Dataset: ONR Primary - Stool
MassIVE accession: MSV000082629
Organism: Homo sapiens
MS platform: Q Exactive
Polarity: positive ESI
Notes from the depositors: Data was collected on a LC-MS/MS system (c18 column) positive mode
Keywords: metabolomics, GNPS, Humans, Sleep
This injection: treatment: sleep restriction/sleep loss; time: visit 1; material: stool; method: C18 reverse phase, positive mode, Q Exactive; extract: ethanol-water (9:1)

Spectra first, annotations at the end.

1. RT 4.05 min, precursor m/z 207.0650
strong (>30%): 207.065 [C11H11O4+ precursor] 179.070 [C10H11O3+] 164.047 [C9H8O3+•] 119.049 [C8H7O+] 147.044 [C9H7O2+]
medium (5-30%): 151.075 [C9H11O2+] 149.096 91.054 [C7H7+] 179.143 192.041 [C10H8O4+•] 147.117 121.065 [C8H9O+] 119.085 [C9H11+] 93.070 [C7H9+]
2. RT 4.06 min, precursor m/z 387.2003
strong (>30%): 83.086 [C6H11+] 143.070 [C7H11O3+] 125.096 69.070 [C5H9+] 175.096 [C8H15O4+] 111.080 [C7H11O+] 97.101 [C7H13+] 387.201 [C19H31O8+ precursor]
medium (5-30%): 55.055 [C4H7+] 189.112 [C9H17O4+] 97.065 [C6H9O+] 157.086 [C8H13O3+] 79.054 [C6H7+] 227.128 [C12H19O4+]
3. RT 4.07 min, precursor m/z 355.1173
strong (>30%): 323.091 [C19H15O5+] 355.118 [C20H19O6+ precursor] 295.096 [C18H15O4+] 121.028 [C7H5O2+] 252.078 [C16H12O3+•]
medium (5-30%): 245.081 [C14H13O4+] 267.101 [C17H15O3+] 167.070 [C9H11O3+] 55.018 [C3H3O+] 125.096 149.096 [C10H13O+] 280.074 83.086 [C6H11+] 235.076 [C16H11O2+]
4. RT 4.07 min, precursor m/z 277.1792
strong (>30%): 277.179 [C17H25O3+ precursor] 93.070 [C7H9+] 107.085 [C8H11+] 149.096 [C10H13O+]
medium (5-30%): 125.059 [C7H9O2+] 121.101 109.065 [C7H9O+] 259.169 [C17H23O2+] 105.070 [C8H9+] 95.085 [C7H11+] 191.107 [C12H15O2+] 81.070 [C6H9+] 163.111 [C11H15O+] 135.080
5. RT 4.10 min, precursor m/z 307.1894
strong (>30%): 103.039 [C4H7O3+] 127.039 [C6H7O3+] 85.028 [C4H5O2+] 163.112 [C11H15O+] 107.049 [C7H7O+] 307.190 [C18H27O4+ precursor] 99.044 [C5H7O2+] 131.049 [C9H7O+] 289.179 [C18H25O3+] 173.096 [C12H13O+]
medium (5-30%): 159.081 [C11H11O+] 133.065 [C9H9O+] 107.085 [C8H11+] 187.112 [C13H15O+]
6. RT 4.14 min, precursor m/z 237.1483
strong (>30%): 237.147 [C14H21O3+ precursor] 109.065 [C7H9O+] 219.138 [C14H19O2+] 95.086 [C7H11+] 149.096 [C10H13O+] 93.070 [C7H9+] 99.044 107.086 [C8H11+] 95.049 [C6H7O+] 81.070 [C6H9+] 121.065 [C8H9O+]
medium (5-30%): 109.101 [C8H13+] 177.091 151.112 [C10H15O+]
7. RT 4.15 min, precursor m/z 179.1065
strong (>30%): 81.070 [C6H9+] 179.107 [C11H15O2+ precursor] 161.132 133.101 95.086 [C7H11+] 105.070 [C8H9+] 91.054 [C7H7+] 119.085 [C9H11+] 147.044 67.055 [C5H7+] 151.076 [C9H11O2+] 119.049 [C8H7O+] 161.096 [C11H13O+] 151.112 [C10H15O+]
8. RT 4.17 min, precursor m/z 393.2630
strong (>30%): 125.096 99.044 [C5H7O2+] 107.085 [C8H11+] 123.080 163.112 [C11H15O+] 109.065 [C7H9O+] 149.096 [C10H13O+] 137.096 [C9H13O+] 109.101 [C8H13+] 83.049 [C5H7O+] 133.101 121.101 135.080 375.214
9. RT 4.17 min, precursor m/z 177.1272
strong (>30%): 177.127 [C12H17O+ precursor] 93.070 [C7H9+] 159.117 [C12H15+]
medium (5-30%): 81.070 [C6H9+] 131.085 [C10H11+] 91.054 [C7H7+] 133.101 79.054 [C6H7+] 106.041 [C7H6O+•] 117.070 [C9H9+] 67.055 [C5H7+] 149.132 [C11H17+] 149.060 107.085 [C8H11+]
10. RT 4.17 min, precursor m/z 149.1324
strong (>30%): 149.132 [C11H17+ precursor] 93.070 [C7H9+] 107.085 [C8H11+] 81.070 [C6H9+]
medium (5-30%): 121.101 79.054 [C6H7+] 67.055 [C5H7+] 91.054 [C7H7+] 121.065 107.049 131.085 69.070 [C5H9+] 105.070 [C8H9+] 106.041
11. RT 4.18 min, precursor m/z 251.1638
strong (>30%): 251.164 [C15H23O3+ precursor] 93.070 [C7H9+] 233.153 [C15H21O2+] 81.070 [C6H9+] 123.080 165.127 [C11H17O+] 175.111 [C12H15O+] 107.085 [C8H11+] 109.065 [C7H9O+] 95.085 [C7H11+] 133.101 191.143 [C13H19O+]
medium (5-30%): 99.080 [C6H11O+] 85.065 [C5H9O+]
12. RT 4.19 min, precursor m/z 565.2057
strong (>30%): 167.070 [C9H11O3+] 133.028 [C8H5O2+] 191.070 [C11H11O3+]
medium (5-30%): 181.049 [C9H9O4+] 151.075 [C9H11O2+] 137.060 [C8H9O2+] 91.054 [C7H7+] 121.065 [C8H9O+] 329.101 [C18H17O6+] 149.060 [C9H9O2+] 173.060 [C11H9O2+] 103.054 [C8H7+] 163.075 [C10H11O2+] 165.055 [C9H9O3+]
13. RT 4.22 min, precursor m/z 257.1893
strong (>30%): 257.190 [C18H25O+ precursor] 145.101 [C11H13+] 171.117 [C13H15+] 131.085 [C10H11+] 197.133 [C15H17+]
medium (5-30%): 157.101 [C12H13+] 95.086 [C7H11+] 183.117 [C14H15+] 239.179 [C18H23+] 159.117 [C12H15+] 169.101 [C13H13+] 81.070 [C6H9+] 199.148 [C15H19+] 143.086 [C11H11+]
14. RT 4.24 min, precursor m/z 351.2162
strong (>30%): 351.215 [C20H31O5+ precursor] 125.096 99.044 [C5H7O2+] 107.085 [C8H11+] 183.102 [C10H15O3+] 333.205 [C20H29O4+] 93.070 [C7H9+] 149.096 [C10H13O+] 209.117 [C12H17O3+] 109.065 [C7H9O+] 189.127 [C13H17O+]
medium (5-30%): 111.080 [C7H11O+] 147.117 [C11H15+] 315.194
15. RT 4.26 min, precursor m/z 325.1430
strong (>30%): 107.049 [C7H7O+] 325.142 [C20H21O4+ precursor] 133.065 [C9H9O+] 177.055 [C10H9O3+] 178.062 [C10H10O3+•] 153.055 [C8H9O3+] 191.070 [C11H11O3+] 147.080 [C10H11O+]
medium (5-30%): 185.096 [C13H13O+] 179.070 [C10H11O3+] 146.036 [C9H6O2+•] 117.070 [C9H9+] 137.060 [C8H9O2+] 147.044 [C9H7O2+]
16. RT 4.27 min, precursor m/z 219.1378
strong (>30%): 219.137 [C14H19O2+ precursor] 159.117 [C12H15+] 161.096 [C11H13O+] 131.085 [C10H11+]
medium (5-30%): 145.101 [C11H13+] 159.081 [C11H11O+] 189.091 [C12H13O2+] 119.086 [C9H11+] 201.127 [C14H17O+] 173.096 [C12H13O+] 177.127 [C12H17O+] 173.132 [C13H17+] 135.080 105.070 [C8H9+]
17. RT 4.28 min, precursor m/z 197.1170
strong (>30%): 123.080 151.075 [C9H11O2+]
medium (5-30%): 105.070 [C8H9+] 95.085 [C7H11+] 79.054 [C6H7+] 133.065 [C9H9O+] 81.070 [C6H9+] 109.065 [C7H9O+] 67.054 [C5H7+] 137.060 [C8H9O2+]
weak (<5%): 151.111 [C10H15O+] 95.049 [C6H7O+] 124.084 197.117 [C11H17O3+ precursor]
18. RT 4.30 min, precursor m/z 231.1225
strong (>30%): 83.086 [C6H11+] 175.096 [C8H15O4+] 111.080 [C7H11O+]
medium (5-30%): 231.123 [C11H19O5+ precursor] 157.086 [C8H13O3+] 55.055 [C4H7+] 69.070 [C5H9+] 57.034 [C3H5O+] 129.091 [C7H13O2+] 139.075 [C8H11O2+] 121.065 [C8H9O+] 95.085 [C7H11+] 171.117 93.070 [C7H9+]
19. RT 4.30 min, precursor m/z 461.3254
strong (>30%): 125.096 107.085 [C8H11+] 163.111 [C11H15O+] 127.112 [C8H15O+] 121.101 123.080 149.096 [C10H13O+] 93.070 [C7H9+] 133.101 85.065 [C5H9O+] 99.044 [C5H7O2+]
medium (5-30%): 95.085 [C7H11+] 145.101 [C11H13+] 147.117 [C11H15+]
20. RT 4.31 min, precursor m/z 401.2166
strong (>30%): 83.086 [C6H11+] 125.096 97.101 [C7H13+] 175.096 [C8H15O4+] 111.080 [C7H11O+] 189.112 [C9H17O4+] 401.217 [C20H33O8+ precursor] 55.055 [C4H7+]
medium (5-30%): 157.086 [C8H13O3+] 227.128 [C12H19O4+] 213.112 [C11H17O4+] 107.085 [C8H11+] 69.070 [C5H9+] 171.101 [C9H15O3+]

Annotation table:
1 (207.0650): Ion formula C11H11O4+; adduct and structure open.
2 (387.2003): Ion formula C19H31O8+; adduct and structure open.
3 (355.1173): C20H19O6+; most likely C20H18O6 as [M+H]+. No structure assigned. Confidence 0.75.
4 (277.1792): Ion formula C17H25O3+; adduct and structure open. Confidence 1.00.
5 (307.1894): Precursor ion composition C18H27O4+; no structure assigned.
6 (237.1483): Level 3: related to the [M+H-2H2O]+ ion of Dihydroartemisinin, CC1CCC2C(C)C(O)OC3OC4(C)CCC1C32OO4, with -C (-12.0000 Da). Ion formula C14H21O3+. The formula is firmer than the structure.
7 (179.1065): Ion formula C11H15O2+; adduct and structure open. Confidence 1.00.
8 (393.2630): Precursor ion composition C23H37O5+; no structure assigned.
9 (177.1272): Ion formula C12H17O+; adduct and structure open.
10 (149.1324): Ion formula C11H17+; adduct and structure open. Confidence 1.00.
11 (251.1638): C15H23O3+; most likely C15H22O3 as [M+H]+. No structure assigned. Confidence 0.77.
12 (565.2057): Ion formula C31H33O10+; adduct and structure open. Confidence 0.93.
13 (257.1893): Ion formula C18H25O+; adduct and structure open.
14 (351.2162): Ion formula C20H31O5+; adduct and structure open.
15 (325.1430): Ion formula C20H21O4+; adduct and structure open.
16 (219.1378): Ion formula C14H19O2+; adduct and structure open.
17 (197.1170): Ion formula C11H17O3+; adduct and structure open. Confidence 1.00.
18 (231.1225): Ion formula C11H19O5+; adduct and structure open. Confidence 0.99.
Structure candidates for C11H18O5 [M+H]+, most likely first: 8-(oxiran-2-ylmethoxy)-8-oxooctanoic acid, O=C(O)CCCCCCC(=O)OCC1CO1 0.17 | none of these 0.83
19 (461.3254): Ion formula C28H45O5+; adduct and structure open. Confidence 0.93.
20 (401.2166): Best ion formula, uncertain: C20H33O8+.
